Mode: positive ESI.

add_spectrum(Spectrum="S1", Charge="1+", SelectedIonMz=486.2917, masses=np.array([369.2089, 357.2397, 327.1516, 300.1806, 288.8694, 284.1285, 274.1383, 267.1224, 264.0679, 257.1431, 239.0976, 231.0964, 213.1581, 201.1241, 188.1096, 187.1066, 186.1734, 186.0925, 185.1634, 185.0906, 173.1319, 167.0743, 158.0984, 157.0940, 153.0585, 141.1023, 139.0824, 129.0617]), heights=np.array([5, 4, 3, 6, 4, 4, 12, 4, 4, 4, 3, 4, 32, 8, 10, 100, 6, 5, 22, 29, 7, 4, 6, 25, 4, 4, 3, 4]), assignment=["C17H29N4O5+", "C18H33N2O5+", "", "C15H26NO5+", "", "", "", "", "", "C7H21N4O6+", "", "", "", "C9H17N2O3+", "", "C8H15N2O3+", "", "", "C10H21N2O+", "C8H13N2O3+", "C13H17+", "", "", "", "", "C7H13N2O+", "", ""])
Annotation: C22H40N5O7+; most likely C22H39N5O7 as [M+H]+. No structure assigned. Class: Polypeptides. Confidence 0.96. Observed at 2.2 min.
Structure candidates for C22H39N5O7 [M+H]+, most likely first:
CC(C)CC(NC(=O)C(N)C(C)C)C(=O)NC(CO)C(=O)N1CCCC1C(=O)NC(C)C(=O)O 0.30
CCC(C)C(NC(=O)C(N)C(C)C)C(=O)NC(CO)C(=O)N1CCCC1C(=O)NC(C)C(=O)O (in silico) 0.05
not listed 0.65

add_spectrum(Spectrum="S2", Charge="1+", SelectedIonMz=486.2921, masses=np.array([468.2948, 397.2097, 369.1978, 368.1990, 280.1486, 275.1232, 274.1383, 270.1463, 254.1100, 214.1536, 213.1560, 210.0918, 188.1183, 187.1058, 186.1678, 186.0928, 185.1612, 185.0901, 183.0949, 169.1386, 167.0813, 158.0937, 157.0943, 144.0963, 141.1010]), heights=np.array([2, 3, 3, 2, 3, 3, 18, 3, 2, 4, 26, 3, 9, 100, 4, 4, 23, 17, 6, 3, 3, 5, 7, 2, 6]), assignment=["", "", "", "", "", "", "", "", "", "C10H20N3O2+", "", "", "C11H14N3+", "", "", "", "", "", "", "", "", "", "", "", "C7H13N2O+"])
Annotation: C22H40N5O7+; most likely C22H39N5O7 as [M+H]+. No structure assigned. Class: Polypeptides. Confidence 0.96. Observed at 2.2 min.
Structure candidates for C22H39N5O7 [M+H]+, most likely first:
CC(C)CC(NC(=O)C(N)C(C)C)C(=O)NC(CO)C(=O)N1CCCC1C(=O)NC(C)C(=O)O 0.30
CCC(C)C(NC(=O)C(N)C(C)C)C(=O)NC(CO)C(=O)N1CCCC1C(=O)NC(C)C(=O)O (in silico) 0.05
not listed 0.65

add_spectrum(Spectrum="S3", Charge="1+", SelectedIonMz=224.1088, masses=np.array([180.0820, 179.0551, 159.0037, 154.0516, 152.0897, 152.0598, 152.0484, 151.0565, 141.0767, 135.0278, 123.0249, 122.9588, 103.0558, 97.0086]), heights=np.array([6, 12, 5, 5, 5, 13, 13, 100, 5, 7, 12, 5, 7, 39]), assignment=["C10H14NS+", "", "", "", "", "", "", "C9H11S+", "", "C8H7S+", "C7H7S+", "", "", ""])
Annotation: Composition C12H18NOS+; not identified further. Confidence 0.96. Observed at 2.3 min.

add_spectrum(Spectrum="S4", Charge="1+", SelectedIonMz=486.2910, masses=np.array([300.1882, 284.1214, 275.1430, 274.1397, 256.1270, 256.0973, 215.1398, 214.1655, 213.1583, 201.1234, 188.1085, 187.1060, 187.0443, 186.1660, 186.0962, 185.1633, 185.0924, 167.0752, 157.0950]), heights=np.array([4, 2, 3, 19, 4, 3, 3, 3, 18, 4, 9, 100, 3, 3, 3, 31, 14, 3, 14]), assignment=["", "", "", "C11H20N3O5+", "", "", "", "", "C11H21N2O2+", "C9H17N2O3+", "", "", "", "", "", "", "C8H13N2O3+", "", ""])
Annotation: C22H40N5O7+; most likely C22H39N5O7 as [M+H]+. No structure assigned. Class: Polypeptides. Confidence 0.98. Observed at 2.4 min.
Structure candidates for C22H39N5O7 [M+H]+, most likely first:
CC(C)CC(NC(=O)C(N)C(C)C)C(=O)NC(CO)C(=O)N1CCCC1C(=O)NC(C)C(=O)O 0.30
CCC(C)C(NC(=O)C(N)C(C)C)C(=O)NC(CO)C(=O)N1CCCC1C(=O)NC(C)C(=O)O (in silico) 0.05
not listed 0.65

add_spectrum(Spectrum="S5", Charge="1+", SelectedIonMz=287.1286, masses=np.array([287.1285, 272.1073, 271.0946, 260.1357, 259.1331, 257.1152, 253.1087, 251.0914, 244.1064, 243.1026, 230.1061, 229.1005, 218.1074, 217.0785, 216.0896, 215.0863, 214.0815, 213.0782, 162.0308, 139.1031, 138.1005, 136.0524, 134.0359, 126.0990]), heights=np.array([100, 1, 1, 1, 7, 1, 1, 1, 1, 5, 3, 1, 2, 1, 1, 2, 1, 1, 1, 3, 27, 1, 1, 1]), assignment=["precursor", "", "", "", "C14H16FN4+", "", "", "", "", "C13H12FN4+", "C13H13FN3+", "", "C12H13FN3+", "C12H10FN2O+", "", "", "", "C11H9N4O+", "", "", "C7H12N3+", "", "C6H4N3O+", ""])
Annotation: Zolazepam, C15H15FN4O, [M+H]+, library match (level 2). SMILES Cc1nn(C)c2c1C(c1ccccc1F)=NCC(=O)N2C. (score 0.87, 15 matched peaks). Observed at 2.5 min.

add_spectrum(Spectrum="S6", Charge="1+", SelectedIonMz=532.2928, masses=np.array([478.2567, 461.2521, 460.2506, 353.2437, 336.2380, 335.2350, 318.2289, 317.2227, 291.2076, 253.1563, 241.1580, 235.1468, 228.1458, 227.1402, 225.1617, 225.1284, 223.1472, 211.1455, 209.1315, 208.0625, 199.1451, 197.1282, 185.1306, 183.1152, 159.1162, 157.0971, 145.1016, 126.0199]), heights=np.array([16, 23, 69, 12, 34, 100, 12, 42, 8, 24, 7, 15, 12, 38, 20, 7, 9, 16, 30, 22, 18, 14, 9, 12, 11, 10, 8, 34]), assignment=["C26H40NO5S+", "", "C26H38NO4S+", "C24H33O2+", "", "C24H31O+", "", "C24H29+", "C22H27+", "C18H21O+", "C17H21O+", "C18H19+", "", "C16H19O+", "C17H21+", "", "C17H19+", "C16H19+", "C16H17+", "", "", "", "C14H17+", "C14H15+", "C12H15+", "", "C11H13+", ""])
Annotation: C26H46NO8S+; most likely C26H45NO8S as [M+H]+. No structure assigned. Class: Steroids and steroid derivatives. Confidence 0.98. Observed at 3.5 min.
Structure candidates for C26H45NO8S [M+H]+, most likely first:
CC(CCC(=O)NCCS(=O)(=O)O)C1CCC2(O)C3C(O)CC4CC(O)CC(O)C4(C)C3CCC12C 0.04
CC(CCC(=O)NCCS(=O)(=O)O)C1CCC2C3C(O)C(O)C4CC(O)CCC4(C)C3CC(O)C12C (in silico) 0.03
CC(CCC(=O)NCCS(=O)(=O)O)C1CCC2C3C(O)CC4CC(O)CC(O)C4(C)C3CC(O)C12C (in silico) 0.03
not listed 0.90

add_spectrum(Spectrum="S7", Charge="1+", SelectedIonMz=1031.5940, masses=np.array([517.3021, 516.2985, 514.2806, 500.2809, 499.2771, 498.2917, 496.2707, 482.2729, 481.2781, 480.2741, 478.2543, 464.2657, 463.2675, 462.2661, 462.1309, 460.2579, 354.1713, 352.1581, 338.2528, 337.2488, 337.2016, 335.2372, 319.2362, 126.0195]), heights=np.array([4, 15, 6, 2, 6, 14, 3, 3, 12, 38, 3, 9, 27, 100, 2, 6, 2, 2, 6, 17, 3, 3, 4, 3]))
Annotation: Composition C52H91N2O14S2+; not identified further. Confidence 1.00. Observed at 3.9 min.
Structure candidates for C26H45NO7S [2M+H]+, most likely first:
Taurocholic acid, CC(CCC(=O)NCCS(=O)(=O)O)C1CCC2C3C(O)CC4CC(O)CCC4(C)C3CC(O)C12C 0.30
CC1CC(O)CC2CC(O)C3C(CC(O)C4(C)C(C(C)CCC(=O)NCCS(=O)(=O)O)CCC34)C12 0.03
not listed 0.67

add_spectrum(Spectrum="S8", Charge="1+", SelectedIonMz=834.6106, masses=np.array([431.2761, 427.3216, 426.3191, 392.2859, 391.2814, 375.2778, 374.2740, 373.2709, 357.2679, 356.2637, 355.2608, 337.2504]), heights=np.array([10, 6, 27, 2, 9, 3, 26, 99, 3, 26, 100, 4]), assignment=["", "", "", "", "C24H39O4+", "", "", "C24H37O3+", "", "", "C24H35O2+", ""])
Annotation: Composition C48H84NO10+; not identified further. Class: Steroids and steroid derivatives. Confidence 0.97. Observed at 4.9 min.

add_spectrum(Spectrum="S9", Charge="1+", SelectedIonMz=817.5825, masses=np.array([374.2751, 373.2708, 357.2675, 356.2641, 355.2605, 337.2515, 245.1520]), heights=np.array([14, 51, 3, 26, 100, 5, 3]), assignment=["", "C24H37O3+", "", "", "C24H35O2+", "C24H33O+", ""])
Annotation: Composition C48H81O10+; not identified further. Confidence 1.00. Observed at 5.0 min.
Structure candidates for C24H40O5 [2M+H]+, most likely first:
cholic acid, CC(CCC(=O)O)C1CCC2C3C(O)CC4CC(O)CCC4(C)C3CC(O)C12C 0.30
not listed 0.70

add_spectrum(Spectrum="S10", Charge="1+", SelectedIonMz=580.3265, masses=np.array([580.3314, 562.3101, 560.2953, 545.3171, 544.3011, 542.2869, 542.2372, 538.2523, 528.3024, 527.2968, 526.2966, 525.2928, 524.2863, 524.2510, 523.2390, 508.2976, 506.3081, 456.3273, 455.3183, 401.2927, 400.2904, 355.2599, 281.2344, 184.0714, 149.9959, 149.0080, 148.0012, 104.1036]), heights=np.array([5, 12, 4, 7, 25, 4, 4, 4, 6, 20, 69, 5, 8, 8, 8, 5, 4, 3, 4, 3, 3, 5, 3, 10, 7, 5, 100, 4]), assignment=["precursor", "C29H49NNaO6S+", "", "", "", "", "", "", "", "", "", "C28H45O7S+", "", "", "", "", "", "", "", "", "", "", "", "", "", "C4H5O6+", "", ""])
Annotation: C29H51NNaO7S+; most likely C29H51NO7S as [M+Na]+. No structure assigned. Confidence 0.94. Observed at 5.0 min.
Structure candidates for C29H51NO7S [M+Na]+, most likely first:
CC(CCCC(C)C1CCC2C3C(O)CC4CC(O)CCC4(C)C3CC(O)C12C)C(=O)NCCS(=O)(=O)O 0.30
not listed 0.70

add_spectrum(Spectrum="S11", Charge="1+", SelectedIonMz=462.3411, masses=np.array([445.3281, 444.3305, 427.3191, 426.3184, 409.3159, 408.3040, 397.3123, 396.3076, 390.2992, 378.2992, 360.2881, 336.2878, 318.2770, 306.2762, 294.2809, 288.2662, 283.2837, 282.2762, 278.2810, 276.2648, 266.2784, 265.2701, 264.2672, 262.2530, 252.2709, 201.1655, 184.0695, 133.1026]), heights=np.array([13, 19, 24, 100, 10, 34, 18, 47, 8, 10, 9, 9, 9, 31, 22, 10, 8, 24, 9, 35, 9, 10, 45, 10, 8, 8, 17, 10]), assignment=["", "C24H46NO6+", "", "C24H44NO5+", "C21H45O7+", "", "", "C23H42NO4+", "C24H40NO3+", "C23H40NO3+", "C23H38NO2+", "C21H38NO2+", "C21H36NO+", "", "C19H36NO+", "", "", "C18H36NO+", "C19H36N+", "", "", "", "C18H34N+", "", "C17H34N+", "C15H21+", "", "C10H13+"])
Annotation: C24H48NO7+; most likely C24H47NO7 as [M+H]+. No structure assigned. Confidence 0.96. Observed at 5.2 min.
Structure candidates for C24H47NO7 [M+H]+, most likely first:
CCCCCCCCCCCCCC=CC(O)C(CO)NC(C=O)C(O)C(O)C(O)CO (in silico) 0.07
CCCCCCCC(CCCCCC=CC(O)C(N)CO)C1OC(CO)C(O)C(O)C1O 0.05
CCCCCCCCCCCCCC=CC(O)(C(N)CO)C1OC(CO)C(O)C(O)C1O 0.04
not listed 0.84

add_spectrum(Spectrum="S12", Charge="1+", SelectedIonMz=546.3524, masses=np.array([546.3604, 544.3352, 544.2659, 488.2856, 488.2023, 487.2820, 487.1921, 486.2672, 485.2630, 483.2512, 443.2508, 342.3128, 342.1991, 341.3002, 339.2882, 207.9993, 185.0760, 184.0719, 184.0177, 184.0015, 164.9982, 157.0233, 146.9808, 145.0425, 122.1002, 104.1036, 104.0862, 98.9773]), heights=np.array([5, 5, 9, 22, 5, 62, 9, 16, 15, 5, 6, 4, 5, 24, 8, 5, 7, 100, 7, 6, 6, 4, 26, 4, 5, 43, 11, 5]), assignment=["", "", "", "", "", "C23H45NaO7P+", "", "", "", "", "C21H41NaO6P+", "", "", "", "", "", "", "", "", "", "", "", "C2H5NaO4P+", "", "", "", "", ""])
Annotation: Composition C26H54NNaO7P+; not identified further. Class: Glycerophospholipids. Confidence 1.00. Observed at 6.7 min.

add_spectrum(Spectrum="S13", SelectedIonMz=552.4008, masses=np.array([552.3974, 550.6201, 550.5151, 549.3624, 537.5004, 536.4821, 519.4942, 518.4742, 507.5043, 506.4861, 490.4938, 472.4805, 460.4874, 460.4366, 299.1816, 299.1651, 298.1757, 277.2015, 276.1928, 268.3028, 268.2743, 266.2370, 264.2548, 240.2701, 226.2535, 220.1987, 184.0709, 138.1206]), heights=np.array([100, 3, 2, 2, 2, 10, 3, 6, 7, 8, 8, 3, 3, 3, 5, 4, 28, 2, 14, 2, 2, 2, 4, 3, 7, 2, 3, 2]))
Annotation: Not annotated. Observed at 8.3 min.

add_spectrum(Spectrum="S14", Charge="1+", SelectedIonMz=782.5679, masses=np.array([782.5654, 724.5031, 723.4866, 721.4726, 601.5090, 600.5040, 599.5000, 598.4833, 578.5239, 577.5178, 577.4584, 185.0720, 184.0712, 146.9793]), heights=np.array([11, 7, 12, 2, 3, 5, 17, 2, 3, 9, 3, 7, 100, 37]), assignment=["precursor", "", "C39H73NaO8P+", "", "", "", "", "", "", "", "", "", "", ""])
Annotation: Composition C42H82NNaO8P+; not identified further. Class: Glycerophospholipids. Confidence 0.97. Observed at 8.4 min.

add_spectrum(Spectrum="S15", Charge="1+", SelectedIonMz=820.5476, masses=np.array([820.5569, 763.4882, 762.4773, 762.4221, 761.4703, 641.5085, 640.5041, 639.4870, 638.4786, 638.4073, 637.4769, 185.0759, 184.0713, 146.9803, 124.9998]), heights=np.array([5, 5, 5, 3, 12, 2, 3, 9, 11, 2, 27, 6, 100, 9, 2]), assignment=["", "C41H73NaO9P+", "", "", "C41H71NaO9P+", "", "", "", "", "", "", "", "", "C2H5NaO4P+", ""])
Annotation: Composition C44H80NNaO9P+; not identified further. Class: Glycerophospholipids. Confidence 0.94. Observed at 8.4 min.

add_spectrum(Spectrum="S16", Charge="1+", SelectedIonMz=582.5448, masses=np.array([566.5386, 565.5371, 564.5330, 564.4100, 548.5333, 547.5219, 546.5214, 536.5334, 535.5303, 534.5215, 530.5245, 519.5211, 518.5252, 518.4646, 501.5165, 500.5183, 491.5149, 490.5352, 489.5141, 488.5113, 282.2724, 266.2786, 264.2690, 255.2837, 254.2813, 252.2625, 251.2542, 135.1145]), heights=np.array([8, 42, 100, 7, 4, 18, 41, 8, 22, 67, 4, 9, 26, 5, 7, 12, 3, 8, 6, 24, 4, 4, 10, 4, 28, 7, 4, 4]), assignment=["", "", "C36H70NO3+", "", "", "", "C36H68NO2+", "", "", "C35H68NO2+", "", "", "C35H68NO+", "", "", "C35H66N+", "", "C34H68N+", "", "", "", "", "C18H34N+", "", "C17H36N+", "", "", ""])
Annotation: C36H72NO4+; most likely C36H71NO4 as [M+H]+. No structure assigned. Confidence 0.98. Observed at 8.6 min.
Structure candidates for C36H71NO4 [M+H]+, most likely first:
CCCCCCCCCCCCCC=CC(O)C(CO)NC(CCCCCCCCCCCCCCCC)C(=O)O (in silico) 0.13
not listed 0.87

add_spectrum(Spectrum="S17", Charge="1+", SelectedIonMz=582.5434, masses=np.array([566.5443, 565.5345, 564.5316, 548.5361, 547.5256, 546.5208, 536.5222, 535.5268, 534.5219, 519.5271, 518.5259, 501.5234, 500.5204, 490.5284, 489.5151, 488.5180, 338.3078, 312.2938, 294.2786, 281.2761, 265.2653, 264.2686, 255.2902, 254.2826, 252.2630, 251.2599, 250.2508, 135.1161]), heights=np.array([10, 44, 100, 3, 20, 36, 5, 30, 80, 11, 27, 5, 13, 10, 12, 28, 4, 3, 3, 3, 3, 10, 5, 34, 6, 4, 4, 3]), assignment=["", "", "C36H70NO3+", "", "", "C36H68NO2+", "", "", "C35H68NO2+", "", "C35H68NO+", "", "C35H66N+", "C34H68N+", "", "C34H66N+", "", "", "", "", "", "C18H34N+", "", "C17H36N+", "", "", "", ""])
Annotation: C36H72NO4+; most likely C36H71NO4 as [M+H]+. No structure assigned. Confidence 0.99. Observed at 8.6 min.
Structure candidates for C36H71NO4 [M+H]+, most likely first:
CCCCCCCCCCCCCC=CC(O)C(CO)NC(CCCCCCCCCCCCCCCC)C(=O)O (in silico) 0.13
not listed 0.87

add_spectrum(Spectrum="S18", Charge="1+", SelectedIonMz=554.4158, masses=np.array([554.4142, 300.1853, 299.1772, 298.1743, 277.1972, 276.1931, 135.0769, 121.0621]), heights=np.array([100, 1, 4, 18, 1, 11, 1, 1]), assignment=["precursor", "", "", "C17H25NNaO2+", "", "", "", "C6H10NaO+"])
Annotation: C33H57NNaO4+; most likely C33H57NO4 as [M+Na]+. No structure assigned. Confidence 0.98. Observed at 8.6 min.

add_spectrum(Spectrum="S19", Charge="1+", SelectedIonMz=532.4351, masses=np.array([295.2044, 294.2027, 277.1964, 276.1928, 208.1678, 200.9505, 192.1414, 191.1407, 149.0938, 149.0705, 135.0777, 122.0671, 121.0617]), heights=np.array([4, 24, 23, 100, 9, 2, 3, 14, 11, 2, 9, 3, 24]), assignment=["", "C17H28NO3+", "", "C17H26NO2+", "C13H22NO+", "", "", "C13H19O+", "", "", "", "", ""])
Annotation: C33H58NO4+; most likely C33H57NO4 as [M+H]+. No structure assigned. Confidence 0.93. Observed at 8.6 min.

add_spectrum(Spectrum="S20", Charge="1+", SelectedIonMz=582.5431, masses=np.array([580.4330, 580.3304, 566.5407, 565.5375, 564.5335, 547.5273, 546.5233, 536.5369, 535.5231, 534.5213, 519.5314, 518.5292, 501.5217, 500.5141, 491.5347, 490.5277, 489.5175, 488.5186, 298.2773, 298.1743, 296.2919, 276.1952, 266.2816, 255.2854, 254.2816, 252.2662, 251.2621, 250.2527]), heights=np.array([75, 5, 13, 42, 100, 17, 40, 9, 34, 85, 11, 24, 8, 15, 4, 12, 14, 33, 6, 20, 5, 7, 4, 8, 50, 8, 4, 4]), assignment=["", "", "", "", "C36H70NO3+", "", "C36H68NO2+", "C35H70NO2+", "", "C35H68NO2+", "", "C35H68NO+", "", "C35H66N+", "", "", "", "C34H66N+", "", "", "C19H38NO+", "", "C18H36N+", "", "C17H36N+", "C17H34N+", "", "C17H32N+"])
Annotation: C36H72NO4+; most likely C36H71NO4 as [M+H]+. No structure assigned. Class: Sphingolipids. Confidence 0.98. Observed at 8.7 min.

add_spectrum(Spectrum="S21", Charge="1+", SelectedIonMz=582.4469, masses=np.array([582.4464, 580.4371, 565.5312, 564.5308, 534.5223, 300.1758, 299.1769, 298.1748, 277.1969, 276.1934, 264.2642, 121.0641]), heights=np.array([100, 1, 1, 1, 1, 1, 3, 18, 1, 8, 1, 1]), assignment=["precursor", "", "", "", "", "", "", "C17H25NNaO2+", "", "", "", ""])
Annotation: C35H61NNaO4+; most likely C35H61NO4 as [M+Na]+. No structure assigned. Confidence 0.93. Observed at 9.0 min.

add_spectrum(Spectrum="S22", Charge="1+", SelectedIonMz=764.5236, masses=np.array([764.5241, 762.6260, 762.5829, 762.4708, 761.6050, 761.5596, 760.5872, 719.4686, 705.4479, 625.5154, 624.5068, 623.5029, 622.4929, 313.2684, 226.9533, 211.1488, 201.1622, 191.1121, 186.0764, 185.0817, 184.0722, 168.1515, 135.1144, 120.9627, 119.0863, 117.0719, 109.0887, 95.0865]), heights=np.array([6, 5, 5, 4, 7, 6, 5, 5, 4, 8, 22, 46, 4, 5, 5, 4, 5, 4, 9, 10, 100, 4, 7, 5, 4, 5, 4, 6]), assignment=["precursor", "", "", "", "", "", "", "C41H68O8P+", "", "", "", "C41H67O4+", "", "", "", "C16H19+", "C15H21+", "", "", "C9H13O4+", "", "", "", "", "", "", "", "C7H11+"])
Annotation: Composition C43H75NO8P+; not identified further. Class: Glycerophospholipids. Confidence 0.99. Observed at 9.2 min.

add_spectrum(Spectrum="S23", Charge="1+", SelectedIonMz=538.5197, masses=np.array([520.5070, 283.2763, 282.2789, 265.2704, 264.2652, 256.2625, 253.2700, 252.2666, 236.2287, 200.9513, 121.0989]), heights=np.array([3, 3, 14, 21, 100, 3, 3, 13, 3, 8, 2]), assignment=["", "", "C18H36NO+", "", "C18H34N+", "", "", "C17H34N+", "", "", ""])
Annotation: Level 3: Cer 18:1;O2/16:0 | C34H67NO3 | [M+H]+. Observed at 9.4 min.

add_spectrum(Spectrum="S24", Charge="1+", SelectedIonMz=663.4539, masses=np.array([663.4595, 661.5181, 608.3900, 607.3920, 553.3370, 552.3244, 552.2620, 551.3276, 497.2697, 497.1232, 496.2660, 495.2653, 440.2045, 439.2051, 385.1493, 384.1486, 383.1424, 383.0554, 339.2919, 328.9074, 327.2191, 311.2959, 251.0405, 226.9524, 200.9516, 190.9180, 158.9558]), heights=np.array([7, 3, 10, 18, 5, 11, 4, 47, 6, 3, 32, 100, 7, 30, 3, 4, 7, 2, 5, 2, 3, 4, 3, 3, 4, 3, 5]), assignment=["precursor", "", "", "C38H56O4P+", "C34H50O4P+", "", "", "C34H48O4P+", "", "", "", "C30H40O4P+", "", "C26H32O4P+", "", "", "C22H24O4P+", "", "", "", "", "", "", "", "", "", ""])
Annotation: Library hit: Tris(2,4-di-tert-butylphenyl)phosphate; C42H63O4P; [M+H]+; CC(C)(C)c1ccc(OP(=O)(Oc2ccc(C(C)(C)C)cc2C(C)(C)C)Oc2ccc(C(C)(C)C)cc2C(C)(C)C)c(C(C)(C)C)c1. (Organic acids and derivatives > Organic phosphoric acids and derivatives). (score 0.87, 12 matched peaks). Observed at 9.8 min.

add_spectrum(Spectrum="S25", Charge="1+", SelectedIonMz=762.5042, masses=np.array([762.5098, 719.4735, 719.4086, 625.5197, 624.5134, 623.4980, 622.4971, 621.4814, 621.4252, 599.5016, 599.4637, 352.9049, 339.2836, 313.2669, 270.9839, 243.9455, 226.9501, 218.9125, 216.9236, 216.8957, 203.1839, 200.9528, 185.0774, 184.0706, 184.0343, 164.0067, 158.9615, 120.9648]), heights=np.array([10, 11, 6, 7, 6, 17, 14, 42, 12, 20, 7, 6, 6, 12, 8, 8, 47, 16, 28, 6, 6, 15, 7, 100, 9, 38, 14, 25]), assignment=["precursor", "", "", "C39H70NaO4+", "", "", "", "C39H66NaO4+", "", "", "", "", "", "", "", "", "", "", "", "", "", "", "C7H14NaO4+", "", "", "C2H8NNaO4P+", "", ""])
Annotation: Composition C41H74NNaO8P+; not identified further. Class: Glycerophospholipids. Another ion of the same compound would help confirm this. Confidence 0.96. Observed at 12.1 min.

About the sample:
Source given for the study: animalia
MS platform: maXis
Preparation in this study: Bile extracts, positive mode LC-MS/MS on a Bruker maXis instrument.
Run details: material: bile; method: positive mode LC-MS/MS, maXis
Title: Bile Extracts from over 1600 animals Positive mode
Tags: Bile Acids, Animals, Bile Salts
Repository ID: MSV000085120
